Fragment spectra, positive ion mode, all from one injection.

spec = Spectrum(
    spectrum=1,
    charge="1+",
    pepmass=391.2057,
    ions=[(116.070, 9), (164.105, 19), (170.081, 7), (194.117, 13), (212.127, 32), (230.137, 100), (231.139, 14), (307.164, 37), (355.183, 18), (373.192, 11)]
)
Likely formula C17H30N2O8 ([M+H]+, ion C17H31N2O8+). Likely class: Carboxylic acids and derivatives. Retention time: 144 s.
Candidates for C17H30N2O8 [M+H]+, with the chance of each: 0.17 CC(C)CC(NCC(=O)C(O)C(O)C(O)CO)C(=O)N1CCCC1C(=O)O (in silico); 0.03 CCC(C)C(NCC(=O)C(O)C(O)C(O)CO)C(=O)N1CCCC1C(=O)O (in silico); 0.80 other
Annotated peaks: m/z 116.070 C5H10NO2+; m/z 164.105 C10H14NO+; m/z 170.081 C8H12NO3+; m/z 194.117 C11H16NO2+; m/z 212.127 C11H18NO3+; m/z 230.137 C11H20NO4+; m/z 307.164 C16H23N2O4+ (loss of CH8O4); m/z 355.183 C17H27N2O6+ (loss of 2 H2O)

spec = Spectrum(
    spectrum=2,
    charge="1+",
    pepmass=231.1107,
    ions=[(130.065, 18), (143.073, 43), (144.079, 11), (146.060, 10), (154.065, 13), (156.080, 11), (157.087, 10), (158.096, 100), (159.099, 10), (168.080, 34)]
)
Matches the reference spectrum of Tetrahydroharman-3-carboxylic acid. Formula C13H14N2O2, ion [M+H]+, structure CC1NC(C(=O)O)Cc2c1[nH]c1ccccc21. A positional isomer or stereoisomer could give the same spectrum. Retention time: 165 s.
Annotated peaks: m/z 130.065 C9H8N+ indolylmethyl (quinolinium); m/z 144.079 C10H10N+ (loss of C3H5NO2); m/z 146.060 C9H8NO+ (loss of C4H7NO); m/z 154.065 C11H8N+ (loss of C2H7NO2); m/z 156.080 C11H10N+ (loss of C2H5NO2); m/z 158.096 C11H12N+ (loss of C2H3NO2); m/z 168.080 C12H10N+ (loss of CH5NO2)

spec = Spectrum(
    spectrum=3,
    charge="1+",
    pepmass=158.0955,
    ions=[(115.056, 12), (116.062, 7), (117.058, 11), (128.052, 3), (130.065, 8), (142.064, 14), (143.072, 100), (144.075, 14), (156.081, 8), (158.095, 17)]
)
Composition C11H12N+; not identified further. May be an in-source fragment. Co-elutes with scan 2, which gives this ion as a fragment: possibly formed in the source. Retention time: 165 s.
Annotated peaks: m/z 115.056 C9H7+ (loss of C2H5N); m/z 130.065 C9H8N+ (loss of C2H4); m/z 142.064 C10H8N+ (loss of CH4); m/z 158.095 precursor

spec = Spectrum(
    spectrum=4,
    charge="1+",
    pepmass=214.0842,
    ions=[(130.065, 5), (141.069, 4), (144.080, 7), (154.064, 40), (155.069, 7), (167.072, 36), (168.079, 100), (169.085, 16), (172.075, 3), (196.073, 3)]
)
Composition C13H12NO2+; not identified further. Retention time: 167 s.
Annotated peaks: m/z 130.065 C9H8N+ (loss of C4H4O2); m/z 144.080 C10H10N+ (loss of C3H2O2); m/z 154.064 C11H8N+ (loss of C2H4O2); m/z 168.079 C12H10N+ (loss of CH2O2)

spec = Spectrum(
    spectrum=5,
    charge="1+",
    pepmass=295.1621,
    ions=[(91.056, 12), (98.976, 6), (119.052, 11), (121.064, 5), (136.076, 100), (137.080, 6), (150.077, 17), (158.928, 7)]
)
H-Tyr-Leu-OH, CC(C)CC(NC(=O)C(N)Cc1ccc(O)cc1)C(=O)O or a close isomer (C15H22N2O4, [M+H]+). Likely class: Carboxylic acids and derivatives. Retention time: 183 s.
Candidates for C15H22N2O4 [M+H]+, with the chance of each: 0.40 H-Tyr-Leu-OH, CC(C)CC(NC(=O)C(N)Cc1ccc(O)cc1)C(=O)O; 0.09 H-Tyr-Ile-OH, CCC(C)C(NC(=O)C(N)Cc1ccc(O)cc1)C(=O)O; 0.51 other
Annotated peaks: m/z 121.064 C8H9O+; m/z 136.076 C8H10NO+; m/z 150.077 C5H12NO4+

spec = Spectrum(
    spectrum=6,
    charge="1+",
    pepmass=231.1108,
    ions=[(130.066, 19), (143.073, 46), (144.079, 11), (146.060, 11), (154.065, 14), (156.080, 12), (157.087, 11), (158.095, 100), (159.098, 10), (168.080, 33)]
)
Tetrahydroharman-3-carboxylic acid, C13H14N2O2, [M+H]+, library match (level 2). SMILES CC1NC(C(=O)O)Cc2c1[nH]c1ccccc21 No standard was run, so an isomer is possible. Retention time: 195 s.
Annotated peaks: m/z 130.066 C9H8N+ indolylmethyl (quinolinium); m/z 146.060 C9H8NO+ (loss of C4H7NO); m/z 154.065 C11H8N+ (loss of C2H7NO2); m/z 156.080 C11H10N+ (loss of C2H5NO2); m/z 158.095 C11H12N+ (loss of C2H3NO2); m/z 168.080 C12H10N+ (loss of CH5NO2)

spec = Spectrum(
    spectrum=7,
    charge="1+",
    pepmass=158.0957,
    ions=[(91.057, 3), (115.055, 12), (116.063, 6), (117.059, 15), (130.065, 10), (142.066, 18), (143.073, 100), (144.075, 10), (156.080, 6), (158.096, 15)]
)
Composition C11H12N+; not identified further. May be an in-source fragment. Retention time: 195 s.
Annotated peaks: m/z 115.055 C9H7+ (loss of C2H5N); m/z 130.065 C9H8N+ (loss of C2H4); m/z 142.066 C10H8N+ (loss of CH4); m/z 158.096 precursor

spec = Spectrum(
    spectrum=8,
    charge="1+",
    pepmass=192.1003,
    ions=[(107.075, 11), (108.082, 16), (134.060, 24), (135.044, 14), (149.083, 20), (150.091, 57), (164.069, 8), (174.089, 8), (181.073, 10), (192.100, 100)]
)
Composition C11H14NO2+; not identified further. Retention time: 197 s.
Annotated peaks: m/z 108.082 C7H10N+ (loss of C4H4O2); m/z 134.060 C8H8NO+ (loss of C3H6O); m/z 135.044 C8H7O2+ (loss of C3H7N); m/z 150.091 C9H12NO+ (loss of C2H2O); m/z 164.069 C9H10NO2+ (loss of C2H4); m/z 192.100 precursor

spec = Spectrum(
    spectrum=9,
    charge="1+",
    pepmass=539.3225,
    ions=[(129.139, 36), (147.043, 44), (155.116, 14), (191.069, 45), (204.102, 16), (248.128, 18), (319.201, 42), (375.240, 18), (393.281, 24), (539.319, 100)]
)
Likely formula C30H42N4O5 ([M+H]+, ion C30H43N4O5+). Retention time: 222 s.
Candidates for C30H42N4O5 [M+H]+, with the chance of each: 0.13 COc1ccc(C=CC(=O)N2CCCCNCCCNC(c3ccc(O)cc3)CC(=O)NCCC2)cc1OC (in silico); 0.87 other
Annotated peaks: m/z 129.139 C7H17N2+; m/z 204.102 C12H14NO2+; m/z 248.128 C14H18NO3+; m/z 319.201 C18H27N2O3+; m/z 393.281 C27H37O2+; m/z 539.319 precursor

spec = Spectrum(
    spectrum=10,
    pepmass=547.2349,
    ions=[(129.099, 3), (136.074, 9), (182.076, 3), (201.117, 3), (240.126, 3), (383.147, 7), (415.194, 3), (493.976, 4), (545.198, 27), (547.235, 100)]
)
Unknown. Retention time: 237 s.

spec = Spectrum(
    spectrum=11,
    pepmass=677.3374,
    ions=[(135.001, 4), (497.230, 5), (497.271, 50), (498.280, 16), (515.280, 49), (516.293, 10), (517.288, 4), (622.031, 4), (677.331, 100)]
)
No annotation. Retention time: 291 s.

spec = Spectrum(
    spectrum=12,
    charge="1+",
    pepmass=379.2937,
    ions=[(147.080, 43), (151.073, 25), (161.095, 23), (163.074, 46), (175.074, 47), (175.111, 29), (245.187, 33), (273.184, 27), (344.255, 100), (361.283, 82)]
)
Ion formula probably C22H39N2O3+. Retention time: 330 s.
Annotated peaks: m/z 147.080 C10H11O+; m/z 161.095 C11H13O+; m/z 163.074 C10H11O2+; m/z 175.074 C11H11O2+; m/z 175.111 C12H15O+; m/z 344.255 C22H34NO2+ (loss of H2O + NH3); m/z 361.283 C22H37N2O2+ (loss of H2O)

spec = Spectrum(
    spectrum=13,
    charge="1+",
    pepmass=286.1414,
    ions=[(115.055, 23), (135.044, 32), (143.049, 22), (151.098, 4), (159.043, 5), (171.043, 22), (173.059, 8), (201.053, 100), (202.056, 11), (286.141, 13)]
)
Neutral formula C17H19NO3 ([M+H]+); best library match Piperine, SMILES N1(C(=O)C=CC=Cc2ccc3c(c2)OCO3)CCCCC1. (Alkaloids and derivatives). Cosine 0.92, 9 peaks. Retention time: 371 s.
Annotated peaks: m/z 115.055 C9H7+; m/z 135.044 C8H7O2+; m/z 143.049 C10H7O+; m/z 159.043 C10H7O2+; m/z 171.043 C11H7O2+; m/z 173.059 C11H9O2+ (piece *C=CC=Cc1ccc2c(c1)OCO2); m/z 201.053 C12H9O3+ (piece *C(=O)C=CC=Cc1ccc2c(c1)OCO2); m/z 286.141 precursor

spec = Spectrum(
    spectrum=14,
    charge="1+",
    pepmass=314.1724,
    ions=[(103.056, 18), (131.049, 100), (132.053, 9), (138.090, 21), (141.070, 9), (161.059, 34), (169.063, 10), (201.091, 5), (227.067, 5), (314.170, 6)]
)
Composition C19H24NO3+; not identified further. Likely class: Benzodioxoles. Retention time: 399 s.
Annotated peaks: m/z 131.049 C9H7O+; m/z 138.090 C8H12NO+; m/z 141.070 C11H9+; m/z 161.059 C10H9O2+; m/z 169.063 C12H9O+; m/z 201.091 C13H13O2+

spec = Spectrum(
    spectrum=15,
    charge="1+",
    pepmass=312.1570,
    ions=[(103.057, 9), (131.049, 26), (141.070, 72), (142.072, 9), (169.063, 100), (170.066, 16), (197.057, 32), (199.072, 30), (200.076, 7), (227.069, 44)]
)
Composition C19H22NO3+; not identified further. Retention time: 401 s.
Annotated peaks: m/z 131.049 C9H7O+; m/z 141.070 C11H9+; m/z 169.063 C12H9O+; m/z 227.069 C14H11O3+ (loss of C5H11N)

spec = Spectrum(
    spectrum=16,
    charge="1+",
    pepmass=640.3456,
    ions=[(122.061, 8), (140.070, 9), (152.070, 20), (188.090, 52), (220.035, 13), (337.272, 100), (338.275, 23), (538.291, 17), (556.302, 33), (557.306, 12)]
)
Likely formula C29H54NO12P ([M+H]+, ion C29H55NO12P+). Likely class: Glycerophospholipids. Retention time: 402 s.
Candidates for C29H54NO12P [M+H]+, with the chance of each: 0.44 CCCCCC=CCC=CCCCCCCCC(=O)OCC(O)COP(=O)(O)OCCNCC1(O)OCC(O)C(O)C1O; 0.27 CCCCCC=CCC=CCCCCCCCC(=O)OC(CO)COP(=O)(O)OCCNCC1(O)OCC(O)C(O)C1O; 0.06 Hexosyl LPE 18:2, CCCCCC=CCC=CCCCCCCCC(=O)OC(CO)COP(=O)(O)OCCNC1OC(CO)C(O)C(O)C1O; 0.23 other
Annotated peaks: m/z 122.061 C7H8NO+; m/z 140.070 C7H10NO2+; m/z 152.070 C8H10NO2+; m/z 188.090 C8H14NO4+; m/z 220.035 C7H11NO5P+; m/z 337.272 C21H37O3+; m/z 556.302 C28H47NO8P+ (loss of CH8O4)

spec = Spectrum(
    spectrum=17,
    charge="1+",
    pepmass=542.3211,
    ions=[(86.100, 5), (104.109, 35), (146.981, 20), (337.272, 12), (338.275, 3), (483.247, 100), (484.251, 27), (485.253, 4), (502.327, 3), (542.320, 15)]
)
Likely formula C26H50NO7P ([M+Na]+, ion C26H50NNaO7P+). Likely class: Glycerophospholipids. Retention time: 414 s.
Annotated peaks: m/z 146.981 C2H5NaO4P+; m/z 483.247 C23H41NaO7P+ (loss of C3H9N); m/z 542.320 precursor

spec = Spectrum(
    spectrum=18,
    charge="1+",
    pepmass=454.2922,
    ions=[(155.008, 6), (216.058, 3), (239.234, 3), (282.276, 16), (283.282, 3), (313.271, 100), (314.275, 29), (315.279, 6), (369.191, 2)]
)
Fragments are those of a lysophosphatidylethanolamine. Mass fits LPE 16:0, C21H44NO7P, as [M+H]+. The spectrum gives chain length, not branching or attachment site. Retention time: 423 s.
Annotated peaks: m/z 282.276 C18H36NO+; m/z 313.271 C19H37O3+

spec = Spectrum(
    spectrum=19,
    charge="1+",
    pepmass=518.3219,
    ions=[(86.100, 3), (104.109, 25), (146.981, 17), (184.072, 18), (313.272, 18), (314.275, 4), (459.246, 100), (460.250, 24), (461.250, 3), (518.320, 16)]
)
Tentative: LPC 16:0 (C24H50NO7P, [M+Na]+). Branching and the place of the chain on the backbone are not determined. Compound class: lysophosphatidylcholine. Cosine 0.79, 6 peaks. Retention time: 425 s.
Annotated peaks: m/z 146.981 C2H5NaO4P+; m/z 313.272 C19H37O3+; m/z 459.246 C21H41NaO7P+ (loss of C3H9N); m/z 518.320 precursor

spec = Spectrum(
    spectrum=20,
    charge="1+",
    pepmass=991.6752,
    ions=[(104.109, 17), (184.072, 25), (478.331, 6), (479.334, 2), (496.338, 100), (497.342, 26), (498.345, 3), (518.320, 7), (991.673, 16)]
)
Composition C48H101N2O14P2+; not identified further. Likely class: Glycerophospholipids. Retention time: 427 s.
Annotated peaks: m/z 184.072 C5H15NO4P+; m/z 991.673 precursor

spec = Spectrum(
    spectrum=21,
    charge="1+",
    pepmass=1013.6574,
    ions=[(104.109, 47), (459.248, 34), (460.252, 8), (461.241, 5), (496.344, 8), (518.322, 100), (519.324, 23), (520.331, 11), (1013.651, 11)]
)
Composition C48H100N2NaO14P2+; not identified further. Likely class: Glycerophospholipids. Retention time: 428 s.
Annotated peaks: m/z 104.109 C5H14NO+; m/z 1013.651 precursor

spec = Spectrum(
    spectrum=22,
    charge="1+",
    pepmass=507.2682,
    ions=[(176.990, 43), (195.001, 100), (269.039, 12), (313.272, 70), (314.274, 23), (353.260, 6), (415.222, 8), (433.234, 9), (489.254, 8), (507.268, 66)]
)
[M+Na]+ of LPG 16:0, C22H45O9P. Retention time: 435 s.
Annotated peaks: m/z 313.272 C19H37O3+; m/z 489.254 C22H43NaO8P+ (loss of H2O); m/z 507.268 precursor

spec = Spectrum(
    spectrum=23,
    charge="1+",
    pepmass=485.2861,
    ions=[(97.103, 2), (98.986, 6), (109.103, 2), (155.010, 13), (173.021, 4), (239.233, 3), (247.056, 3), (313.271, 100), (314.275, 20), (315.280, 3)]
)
LPG 16:0, C22H45O9P, [M+H]+ (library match). The spectrum gives chain length, not branching or attachment site. Belongs to lysophosphatidylglycerol. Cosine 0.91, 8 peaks. Retention time: 435 s.
Annotated peaks: m/z 109.103 C8H13+; m/z 155.010 C3H8O5P+; m/z 173.021 C3H10O6P+; m/z 313.271 C19H37O3+

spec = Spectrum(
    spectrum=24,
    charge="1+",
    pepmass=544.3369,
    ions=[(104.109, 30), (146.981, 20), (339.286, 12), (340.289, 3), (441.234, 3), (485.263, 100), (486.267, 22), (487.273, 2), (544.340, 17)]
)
Likely formula C26H52NO7P ([M+Na]+, ion C26H52NNaO7P+). Likely class: Glycerophospholipids. Retention time: 437 s.
Annotated peaks: m/z 146.981 C2H5NaO4P+; m/z 485.263 C23H43NaO7P+ (loss of C3H9N); m/z 544.340 precursor

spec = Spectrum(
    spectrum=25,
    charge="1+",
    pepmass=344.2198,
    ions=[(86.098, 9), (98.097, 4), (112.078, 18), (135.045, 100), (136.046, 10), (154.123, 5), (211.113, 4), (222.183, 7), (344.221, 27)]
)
[M+H]+, C21H29NO3, C(CCC=Cc1ccc2c(c1)OCO2)CCCC(=O)N1CCCCC1, Piperolein B [level 2] Regioisomers cannot be ruled out by MS2. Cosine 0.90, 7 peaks. Retention time: 452 s.
Annotated peaks: m/z 86.098 C5H12N+ (piece *N1CCCCC1); m/z 98.097 C6H12N+; m/z 135.045 C8H7O2+; m/z 154.123 C9H16NO+ (piece *CCCC(=O)N1CCCCC1); m/z 222.183 C14H24NO+ (piece *C=CCCCCCCC(=O)N1CCCCC1); m/z 344.221 precursor

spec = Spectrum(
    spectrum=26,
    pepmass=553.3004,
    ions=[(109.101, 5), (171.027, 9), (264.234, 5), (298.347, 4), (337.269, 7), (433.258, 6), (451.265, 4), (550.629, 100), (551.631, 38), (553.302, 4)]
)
No confident match or formula. Retention time: 505 s.

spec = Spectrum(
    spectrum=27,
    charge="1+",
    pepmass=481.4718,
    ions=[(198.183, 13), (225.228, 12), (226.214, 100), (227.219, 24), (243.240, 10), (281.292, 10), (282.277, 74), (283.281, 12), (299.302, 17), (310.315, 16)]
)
Likely formula C30H60N2O2 ([M+H]+, ion C30H61N2O2+). Retention time: 641 s.
Candidates for C30H60N2O2 [M+H]+, with the chance of each: 0.18 CCCCCCCCCCCCCCCC(=O)NCCNC(=O)CCCCCCCCCCC (in silico); 0.82 other
Annotated peaks: m/z 198.183 C12H24NO+; m/z 226.214 C14H28NO+; m/z 281.292 C18H37N2+; m/z 282.277 C18H36NO+; m/z 299.302 C18H39N2O+

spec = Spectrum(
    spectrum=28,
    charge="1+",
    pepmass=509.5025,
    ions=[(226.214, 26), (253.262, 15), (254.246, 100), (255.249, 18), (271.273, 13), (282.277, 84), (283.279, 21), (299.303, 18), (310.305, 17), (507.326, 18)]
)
Likely formula C32H64N2O2 ([M+H]+, ion C32H65N2O2+). Likely class: Fatty Acyls. Retention time: 682 s.
Candidates for C32H64N2O2 [M+H]+, with the chance of each: 0.50 N-[2-(tetradecanoylamino)ethyl]hexadecanamide, CCCCCCCCCCCCCCCC(=O)NCCNC(=O)CCCCCCCCCCCCC; 0.50 other
Annotated peaks: m/z 253.262 C16H33N2+; m/z 254.246 C16H32NO+; m/z 271.273 C16H35N2O+; m/z 282.277 C18H36NO+; m/z 299.303 C18H39N2O+

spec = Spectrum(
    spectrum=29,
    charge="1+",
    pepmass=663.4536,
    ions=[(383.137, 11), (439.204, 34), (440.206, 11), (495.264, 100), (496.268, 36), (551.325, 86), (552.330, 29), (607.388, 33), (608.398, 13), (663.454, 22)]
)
Level 2: Tris(2,4-di-tert-butylphenyl)phosphate | C42H63O4P | [M+H]+ | CC(C)(C)c1ccc(OP(=O)(Oc2ccc(C(C)(C)C)cc2C(C)(C)C)Oc2ccc(C(C)(C)C)cc2C(C)(C)C)c(C(C)(C)C)c1 A positional isomer or stereoisomer could give the same spectrum. Belongs to Organic acids and derivatives > Organic phosphoric acids and derivatives. Retention time: 725 s.
Annotated peaks: m/z 383.137 C22H24O4P+; m/z 439.204 C26H32O4P+; m/z 495.264 C30H40O4P+; m/z 551.325 C34H48O4P+; m/z 607.388 C38H56O4P+ (loss of C4H8); m/z 663.454 precursor

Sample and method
Source given for the study: food metagenome
Mass spectrometer: maXis
Preparation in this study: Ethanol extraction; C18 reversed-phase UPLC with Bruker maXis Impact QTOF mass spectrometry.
Method: C18 RP-UPLC, Bruker maXis Impact QTOF
Extract: ethanol
Material: food
Project: ONR - Human Diet - QTOF
Repository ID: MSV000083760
